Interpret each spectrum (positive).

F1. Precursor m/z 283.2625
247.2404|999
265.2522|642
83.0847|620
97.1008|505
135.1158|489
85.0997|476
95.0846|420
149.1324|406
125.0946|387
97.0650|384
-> Ion formula C18H35O2+; adduct and structure open. Confidence 1.00. Observed at 303 s.
Peaks:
- 265.2522 C18H33O+ (loss of H2O)
- 247.2404 C18H31+ (loss of 2 H2O)
- 135.1158 C10H15+ (loss of C8H20O2)
- 125.0946 C8H13O+ (loss of C10H22O)
- 97.1008 C7H13+ (loss of C11H22O2)
- 97.0650 C6H9O+ (loss of C12H26O)
- 95.0846 C7H11+ (loss of C11H24O2)
- 85.0997 C6H13+ (loss of C12H22O2)
- 83.0847 C6H11+

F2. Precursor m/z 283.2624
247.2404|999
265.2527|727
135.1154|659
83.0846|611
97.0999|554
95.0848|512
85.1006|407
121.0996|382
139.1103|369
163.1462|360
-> Ion formula C18H35O2+; adduct and structure open. Confidence 1.00. Observed at 302 s.
Peaks:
- 247.2404 C18H31+ (loss of 2 H2O)
- 139.1103 C9H15O+ (loss of C9H20O)
- 135.1154 C10H15+ (loss of C8H20O2)
- 121.0996 C9H13+ (loss of C9H22O2)
- 97.0999 C7H13+ (loss of C11H22O2)
- 95.0848 C7H11+ (loss of C11H24O2)
- 85.1006 C6H13+ (loss of C12H22O2)
- 83.0846 C6H11+

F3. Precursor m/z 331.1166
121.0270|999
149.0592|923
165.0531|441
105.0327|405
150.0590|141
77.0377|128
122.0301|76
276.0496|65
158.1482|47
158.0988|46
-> Likely formula C18H18O6 ([M+H]+, ion C18H19O6+). Class: Benzene and substituted derivatives. Confidence 0.97. Observed at 255 s.
Peaks:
- 165.0531 C9H9O3+ (loss of C9H10O3)
- 149.0592 C9H9O2+ (loss of C9H10O4)
- 121.0270 C7H5O2+
- 105.0327 C7H5O+
- 77.0377 C6H5+
Chance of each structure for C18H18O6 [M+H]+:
- O=C(OCCOCCOC(=O)c1ccc(O)cc1)c1ccccc1 (in silico), p=17%
- O=C(OCCOCCOC(=O)c1ccccc1O)c1ccccc1 (in silico), p=6%
- not listed, p=77%

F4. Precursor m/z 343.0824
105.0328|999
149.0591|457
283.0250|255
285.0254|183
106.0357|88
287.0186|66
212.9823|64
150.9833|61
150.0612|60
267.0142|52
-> No confident match or formula. Observed at 244 s.

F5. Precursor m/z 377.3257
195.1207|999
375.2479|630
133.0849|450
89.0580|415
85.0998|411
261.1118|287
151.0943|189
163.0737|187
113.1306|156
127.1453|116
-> Likely formula C21H44O5 ([M+H]+, ion C21H45O5+). Class: Organooxygen compounds. Confidence 0.92. Observed at 297 s.
Peaks:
- 195.1207 C8H19O5+ (loss of C13H26)
- 151.0943 C6H15O4+
- 113.1306 C8H17+
- 85.0998 C6H13+
Chance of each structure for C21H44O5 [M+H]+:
- 2-[2-[2-(2-tridecoxyethoxy)ethoxy]ethoxy]ethanol, CCCCCCCCCCCCCOCCOCCOCCOCCO, p=43%
- 2-[2-[2-[2-(11-methyldodecoxy)ethoxy]ethoxy]ethoxy]ethanol, CC(C)CCCCCCCCCCOCCOCCOCCOCCO, p=5%
- not listed, p=52%

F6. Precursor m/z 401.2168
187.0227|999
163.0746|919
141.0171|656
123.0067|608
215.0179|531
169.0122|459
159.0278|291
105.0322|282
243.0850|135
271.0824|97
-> Likely formula C20H32O8 ([M+H]+, ion C20H33O8+). Class: Carboxylic acids and derivatives. Confidence 0.94. Observed at 279 s.
Peaks:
- 243.0850 C11H15O6+ (loss of C9H18O2)
- 215.0179 C8H7O7+ (loss of C12H26O)
- 187.0227 C7H7O6+
- 169.0122 C7H5O5+
- 163.0746 C10H11O2+
- 159.0278 C6H7O5+
- 141.0171 C6H5O4+
- 105.0322 C7H5O+

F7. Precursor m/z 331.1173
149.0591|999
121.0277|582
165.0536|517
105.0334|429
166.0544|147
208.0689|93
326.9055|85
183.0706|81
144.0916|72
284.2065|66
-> Likely formula C18H18O6 ([M+H]+, ion C18H19O6+). Class: Benzene and substituted derivatives. Confidence 0.97. Observed at 256 s.
Peaks:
- 165.0536 C9H9O3+ (loss of C9H10O3)
- 149.0591 C9H9O2+ (loss of C9H10O4)
- 121.0277 C7H5O2+
- 105.0334 C7H5O+
Chance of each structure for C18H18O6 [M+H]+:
- O=C(OCCOCCOC(=O)c1ccc(O)cc1)c1ccccc1 (in silico), p=17%
- O=C(OCCOCCOC(=O)c1ccccc1O)c1ccccc1 (in silico), p=6%
- not listed, p=77%

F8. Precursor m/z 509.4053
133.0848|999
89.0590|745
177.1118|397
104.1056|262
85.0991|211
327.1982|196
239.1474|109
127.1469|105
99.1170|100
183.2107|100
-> Likely formula C27H56O8 ([M+H]+, ion C27H57O8+). Class: Organooxygen compounds. Confidence 0.93. Observed at 290 s.
Peaks:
- 327.1982 C14H31O8+ (loss of C13H26)
- 239.1474 C10H23O6+
- 127.1469 C9H19+
- 99.1170 C7H15+
Chance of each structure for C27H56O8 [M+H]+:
- CC(C)CCCCCCCCCCOCCOCCOCCOCCOCCOCCOCCO, p=6%
- CCCCCCCCCCCCCOCCOCCOCCOCCOCCOCCOCCO, p=6%
- not listed, p=88%

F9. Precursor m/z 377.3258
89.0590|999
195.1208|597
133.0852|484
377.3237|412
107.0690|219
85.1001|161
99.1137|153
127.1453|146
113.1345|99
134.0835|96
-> Likely formula C21H44O5 ([M+H]+, ion C21H45O5+). Class: Organooxygen compounds. Confidence 0.97. Observed at 303 s.
Peaks:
- 377.3237 precursor
- 195.1208 C8H19O5+ (loss of C13H26)
- 107.0690 C4H11O3+
- 85.1001 C6H13+
Chance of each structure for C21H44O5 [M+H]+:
- 2-[2-[2-(2-tridecoxyethoxy)ethoxy]ethoxy]ethanol, CCCCCCCCCCCCCOCCOCCOCCOCCO, p=43%
- 2-[2-[2-[2-(11-methyldodecoxy)ethoxy]ethoxy]ethoxy]ethanol, CC(C)CCCCCCCCCCOCCOCCOCCOCCO, p=5%
- not listed, p=52%

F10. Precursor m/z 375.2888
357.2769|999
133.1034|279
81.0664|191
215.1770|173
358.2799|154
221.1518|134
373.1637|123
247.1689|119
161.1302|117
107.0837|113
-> Ion formula C24H39O3+; adduct and structure open. Class: Steroids and steroid derivatives. Confidence 1.00. Observed at 228 s.
Peaks:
- 357.2769 C24H37O2+ (loss of H2O)
- 247.1689 C16H23O2+ (loss of C8H16O)
- 221.1518 C14H21O2+ (loss of C10H18O)
- 215.1770 C16H23+ (loss of C8H16O3)
- 161.1302 C12H17+
- 107.0837 C8H11+

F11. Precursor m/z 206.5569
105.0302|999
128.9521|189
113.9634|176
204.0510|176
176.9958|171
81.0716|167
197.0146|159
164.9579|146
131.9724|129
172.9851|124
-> Unknown. Observed at 245 s.

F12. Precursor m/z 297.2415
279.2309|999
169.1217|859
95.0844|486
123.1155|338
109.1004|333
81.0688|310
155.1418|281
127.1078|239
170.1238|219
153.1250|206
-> Ion formula C18H33O3+; adduct and structure open. Confidence 1.00. Observed at 292 s.
Peaks:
- 279.2309 C18H31O2+ (loss of H2O)
- 169.1217 C10H17O2+ (loss of C8H16O)
- 155.1418 C10H19O+ (loss of C8H14O2)
- 123.1155 C9H15+ (loss of C9H18O3)
- 109.1004 C8H13+ (loss of C10H20O3)
- 95.0844 C7H11+
- 81.0688 C6H9+

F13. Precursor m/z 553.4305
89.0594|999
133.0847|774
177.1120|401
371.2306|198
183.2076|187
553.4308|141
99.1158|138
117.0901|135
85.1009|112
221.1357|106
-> Likely formula C29H60O9 ([M+H]+, ion C29H61O9+). Class: Organooxygen compounds. Confidence 0.93. Observed at 288 s.
Peaks:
- 553.4308 precursor
- 221.1357 C10H21O5+
- 133.0847 C6H13O3+
- 117.0901 C6H13O2+
- 99.1158 C7H15+
- 89.0594 C4H9O2+
- 85.1009 C6H13+
Chance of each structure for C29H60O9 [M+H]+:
- CCCCCCCCCCCCCOCCOCCOCCOCCOCCOCCOCCOCCO, p=36%
- CC(C)CCCCCCCCCCOCCOCCOCCOCCOCCOCCOCCOCCO, p=5%
- not listed, p=59%

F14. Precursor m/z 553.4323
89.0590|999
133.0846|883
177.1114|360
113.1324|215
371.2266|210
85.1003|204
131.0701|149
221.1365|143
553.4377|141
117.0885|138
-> Likely formula C29H60O9 ([M+H]+, ion C29H61O9+). Class: Organooxygen compounds. Confidence 0.93. Observed at 289 s.
Peaks:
- 371.2266 C16H35O9+ (loss of C13H26)
- 221.1365 C10H21O5+
- 177.1114 C8H17O4+
- 133.0846 C6H13O3+
- 131.0701 C6H11O3+
- 113.1324 C8H17+
- 89.0590 C4H9O2+
- 85.1003 C6H13+
Chance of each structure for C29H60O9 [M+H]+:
- CCCCCCCCCCCCCOCCOCCOCCOCCOCCOCCOCCOCCO, p=36%
- CC(C)CCCCCCCCCCOCCOCCOCCOCCOCCOCCOCCOCCO, p=5%
- not listed, p=59%

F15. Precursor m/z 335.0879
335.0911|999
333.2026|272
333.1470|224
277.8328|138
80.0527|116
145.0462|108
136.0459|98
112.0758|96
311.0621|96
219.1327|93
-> No annotation. Observed at 218 s.

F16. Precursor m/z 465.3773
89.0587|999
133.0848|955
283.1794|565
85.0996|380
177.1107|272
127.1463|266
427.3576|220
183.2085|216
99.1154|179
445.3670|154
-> Likely formula C25H52O7 ([M+H]+, ion C25H53O7+). Confidence 0.93. Observed at 296 s.
Peaks:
- 183.2085 C13H27+
- 127.1463 C9H19+
- 99.1154 C7H15+
- 85.0996 C6H13+
Chance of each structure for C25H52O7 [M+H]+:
- CCCCCCCCCCCCCOCCOCCOCCOCCOCCOCCO, p=34%
- CC(C)CCCCCCCCCCOCCOCCOCCOCCOCCOCCO, p=13%
- not listed, p=53%

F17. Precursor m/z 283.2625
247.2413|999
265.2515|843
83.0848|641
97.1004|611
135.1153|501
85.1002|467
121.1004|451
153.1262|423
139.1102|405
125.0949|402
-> Ion formula C18H35O2+; adduct and structure open. Confidence 1.00. Observed at 302 s.
Peaks:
- 265.2515 C18H33O+ (loss of H2O)
- 247.2413 C18H31+ (loss of 2 H2O)
- 153.1262 C10H17O+ (loss of C8H18O)
- 139.1102 C9H15O+ (loss of C9H20O)
- 135.1153 C10H15+ (loss of C8H20O2)
- 125.0949 C8H13O+ (loss of C10H22O)
- 121.1004 C9H13+ (loss of C9H22O2)
- 97.1004 C7H13+ (loss of C11H22O2)
- 85.1002 C6H13+ (loss of C12H22O2)
- 83.0848 C6H11+

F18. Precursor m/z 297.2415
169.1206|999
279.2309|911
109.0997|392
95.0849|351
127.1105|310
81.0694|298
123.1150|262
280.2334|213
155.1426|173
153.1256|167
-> Ion formula C18H33O3+; adduct and structure open. Confidence 1.00. Observed at 293 s.
Peaks:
- 279.2309 C18H31O2+ (loss of H2O)
- 169.1206 C10H17O2+ (loss of C8H16O)
- 155.1426 C10H19O+ (loss of C8H14O2)
- 153.1256 C10H17O+ (loss of C8H16O2)
- 127.1105 C8H15O+ (loss of C10H18O2)
- 123.1150 C9H15+ (loss of C9H18O3)
- 109.0997 C8H13+ (loss of C10H20O3)
- 95.0849 C7H11+
- 81.0694 C6H9+

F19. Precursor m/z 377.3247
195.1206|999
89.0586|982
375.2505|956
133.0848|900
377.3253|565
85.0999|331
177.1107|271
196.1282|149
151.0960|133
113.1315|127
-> Likely formula C21H44O5 ([M+H]+, ion C21H45O5+). Class: Organooxygen compounds. Confidence 0.95. Observed at 295 s.
Peaks:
- 377.3253 precursor
- 195.1206 C8H19O5+ (loss of C13H26)
- 151.0960 C6H15O4+
- 113.1315 C8H17+
- 85.0999 C6H13+
Chance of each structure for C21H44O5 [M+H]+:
- 2-[2-[2-(2-tridecoxyethoxy)ethoxy]ethoxy]ethanol, CCCCCCCCCCCCCOCCOCCOCCOCCO, p=43%
- 2-[2-[2-[2-(11-methyldodecoxy)ethoxy]ethoxy]ethoxy]ethanol, CC(C)CCCCCCCCCCOCCOCCOCCOCCO, p=5%
- not listed, p=52%

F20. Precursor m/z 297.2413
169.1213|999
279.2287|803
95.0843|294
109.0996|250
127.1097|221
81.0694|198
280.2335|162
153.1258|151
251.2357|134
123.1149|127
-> Ion formula C18H33O3+; adduct and structure open. Confidence 1.00. Observed at 294 s.
Peaks:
- 279.2287 C18H31O2+ (loss of H2O)
- 251.2357 C17H31O+ (loss of CH2O2)
- 169.1213 C10H17O2+ (loss of C8H16O)
- 153.1258 C10H17O+ (loss of C8H16O2)
- 123.1149 C9H15+ (loss of C9H18O3)
- 109.0996 C8H13+ (loss of C10H20O3)
- 95.0843 C7H11+
- 81.0694 C6H9+

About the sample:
Organism or sample type: Homo sapiens
MS platform: maXis
Preparation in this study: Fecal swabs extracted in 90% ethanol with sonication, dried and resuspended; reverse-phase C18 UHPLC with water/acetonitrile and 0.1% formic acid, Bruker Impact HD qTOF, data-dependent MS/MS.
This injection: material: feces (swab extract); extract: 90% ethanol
Study: AMG 500 09202016
Accession: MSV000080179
